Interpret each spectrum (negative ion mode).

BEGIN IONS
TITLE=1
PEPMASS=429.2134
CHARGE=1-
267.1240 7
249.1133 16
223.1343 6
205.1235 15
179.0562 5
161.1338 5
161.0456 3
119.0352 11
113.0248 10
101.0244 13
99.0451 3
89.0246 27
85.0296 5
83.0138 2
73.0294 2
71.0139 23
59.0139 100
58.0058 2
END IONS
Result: Likely formula C21H34O9 ([M-H]-, ion C21H33O9-). Energy setting: 27.5.
Peak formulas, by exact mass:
267.1240 = C14H19O5- loss of C7H14O4
249.1133 = C14H17O4- loss of C7H16O5
223.1343 = C13H19O3-
205.1235 = C13H17O2-
179.0562 = C6H11O6-
161.1338 = C12H17-
119.0352 = C4H7O4-
113.0248 = C5H5O3-
101.0244 = C4H5O3-
89.0246 = C3H5O3-
85.0296 = C4H5O2-
71.0139 = C3H3O2-
59.0139 = C2H3O2-

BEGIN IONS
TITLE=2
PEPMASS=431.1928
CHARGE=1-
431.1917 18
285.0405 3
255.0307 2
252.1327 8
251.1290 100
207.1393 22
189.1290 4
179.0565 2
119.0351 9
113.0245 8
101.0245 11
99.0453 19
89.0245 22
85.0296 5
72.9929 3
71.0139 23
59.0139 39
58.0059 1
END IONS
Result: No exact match. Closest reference: 12:4+3O fatty acyl hexoside, O=C(O)CC1CCC(=O)C1CC=CCCOC1OC(CO)C(O)C(O)C1O ([M-H]- 387.1661), shifted by +44.0262 (+C2H4O). 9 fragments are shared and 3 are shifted. That gives C20H32O10 ([M-H]-). Treat the relationship as a lead only. Energy setting: 27.5.
Peak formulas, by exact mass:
431.1917 = C20H31O10- precursor
251.1290 = C14H19O4- loss of C6H12O6
207.1393 = C13H19O2-
119.0351 = C4H7O4-
113.0245 = C5H5O3-
101.0245 = C4H5O3-
99.0453 = C5H7O2-
89.0245 = C3H5O3-
85.0296 = C4H5O2-
71.0139 = C3H3O2-
59.0139 = C2H3O2-

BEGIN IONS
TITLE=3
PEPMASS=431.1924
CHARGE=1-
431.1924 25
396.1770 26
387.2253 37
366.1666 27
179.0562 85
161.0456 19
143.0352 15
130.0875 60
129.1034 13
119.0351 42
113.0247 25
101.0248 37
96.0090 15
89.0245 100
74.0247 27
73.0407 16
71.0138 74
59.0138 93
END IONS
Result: The ion is C20H31O10-. Energy setting: 27.5.
Peak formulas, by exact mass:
431.1924 = C20H31O10- precursor
179.0562 = C6H11O6-
161.0456 = C6H9O5-
143.0352 = C6H7O4-
119.0351 = C4H7O4-
113.0247 = C5H5O3-
101.0248 = C4H5O3-
89.0245 = C3H5O3-
71.0138 = C3H3O2-
59.0138 = C2H3O2-

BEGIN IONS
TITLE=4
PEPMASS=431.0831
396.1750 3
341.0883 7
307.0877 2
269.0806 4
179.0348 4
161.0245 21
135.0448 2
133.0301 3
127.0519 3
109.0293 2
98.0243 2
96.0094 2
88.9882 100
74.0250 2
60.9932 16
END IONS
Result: No confident match or formula. Energy setting: 27.5.

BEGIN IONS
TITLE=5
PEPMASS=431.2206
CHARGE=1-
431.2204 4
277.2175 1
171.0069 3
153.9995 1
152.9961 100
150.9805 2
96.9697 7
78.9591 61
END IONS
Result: Lipid LPA 18:3 (C21H37O7P, [M-H]-); chains and positions are not fixed. Energy setting: 27.5.
Peak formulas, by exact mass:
431.2204 = C21H36O7P- precursor
152.9961 = C3H6O5P-
96.9697 = H2O4P-
78.9591 = O3P-

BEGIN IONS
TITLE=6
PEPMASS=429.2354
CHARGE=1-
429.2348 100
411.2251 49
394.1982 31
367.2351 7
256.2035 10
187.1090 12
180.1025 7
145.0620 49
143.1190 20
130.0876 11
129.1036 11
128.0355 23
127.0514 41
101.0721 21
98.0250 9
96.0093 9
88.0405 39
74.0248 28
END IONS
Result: Likely formula C19H34N4O7 ([M-H]-, ion C19H33N4O7-). Energy setting: 27.5.
Peak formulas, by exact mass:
429.2348 = C19H33N4O7- precursor
411.2251 = C19H31N4O6- loss of H2O
394.1982 = C19H28N3O6- loss of H2O + NH3
367.2351 = C18H31N4O4- loss of CH2O3
256.2035 = C13H26N3O2- loss of C6H7NO5
187.1090 = C8H15N2O3-
145.0620 = C5H9N2O3-
143.1190 = C7H15N2O-
130.0876 = C6H12NO2-
129.1036 = C6H13N2O-
128.0355 = C5H6NO3-
127.0514 = C5H7N2O2-
101.0721 = C4H9N2O-
98.0250 = C4H4NO2-
96.0093 = C4H2NO2-
88.0405 = C3H6NO2-
74.0248 = C2H4NO2-

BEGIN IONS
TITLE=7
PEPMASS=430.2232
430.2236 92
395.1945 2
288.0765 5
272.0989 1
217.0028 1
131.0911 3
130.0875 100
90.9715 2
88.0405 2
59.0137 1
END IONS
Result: No annotation. Energy setting: 27.5.

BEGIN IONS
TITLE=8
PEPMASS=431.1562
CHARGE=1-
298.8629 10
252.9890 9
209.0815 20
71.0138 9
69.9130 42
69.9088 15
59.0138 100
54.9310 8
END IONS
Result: The ion is C19H27O11-. Energy setting: 27.5.
Peak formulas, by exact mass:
209.0815 = C11H13O4-
71.0138 = C3H3O2-
59.0138 = C2H3O2-
